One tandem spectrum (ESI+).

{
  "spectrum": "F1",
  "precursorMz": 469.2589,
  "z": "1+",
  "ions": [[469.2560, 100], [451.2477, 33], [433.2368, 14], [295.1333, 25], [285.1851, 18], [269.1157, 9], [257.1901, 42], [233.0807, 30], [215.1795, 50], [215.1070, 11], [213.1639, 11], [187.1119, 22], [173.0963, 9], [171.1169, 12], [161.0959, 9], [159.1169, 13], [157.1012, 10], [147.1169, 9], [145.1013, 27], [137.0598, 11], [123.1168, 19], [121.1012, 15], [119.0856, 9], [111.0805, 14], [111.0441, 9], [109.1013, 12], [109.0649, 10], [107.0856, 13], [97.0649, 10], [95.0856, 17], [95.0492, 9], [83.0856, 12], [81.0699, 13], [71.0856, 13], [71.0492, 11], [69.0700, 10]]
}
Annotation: Ion formula probably C28H37O6+. Possibly formed in the source. Elutes at 4.8 min.
Peaks: 69.0700 = C5H9+ | 71.0492 = C4H7O+ | 71.0856 = C5H11+ | 81.0699 = C6H9+ | 83.0856 = C6H11+ | 95.0492 = C6H7O+ | 95.0856 = C7H11+ | 97.0649 = C6H9O+ | 107.0856 = C8H11+ | 109.0649 = C7H9O+ | 109.1013 = C8H13+ | 111.0441 = C6H7O2+ | 111.0805 = C7H11O+ | 119.0856 = C9H11+ | 137.0598 = C8H9O2+ | 145.1013 = C11H13+ | 147.1169 = C11H15+ | 157.1012 = C12H13+ | 159.1169 = C12H15+ | 161.0959 = C11H13O+ | 171.1169 = C13H15+ | 173.0963 = C12H13O+ | 187.1119 = C13H15O+ | 213.1639 = C16H21+ | 215.1070 = C14H15O2+ | 215.1795 = C16H23+ | 233.0807 = C13H13O4+ | 257.1901 = C18H25O+ | 285.1851 = C19H25O2+ | 295.1333 = C19H19O3+ | 433.2368 = C28H33O4+ (loss of 2 H2O) | 451.2477 = C28H35O5+ (loss of H2O) | 469.2560 = C28H37O6+ precursor

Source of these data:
Organism: Alternaria
Mass spectrometer: Q Exactive
Time: 3 weeks
Material: fungal culture extract
Extract: ethyl acetate
Method: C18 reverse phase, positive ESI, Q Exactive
Data set: Chemical and Genetic Fungal Diversity
Accession: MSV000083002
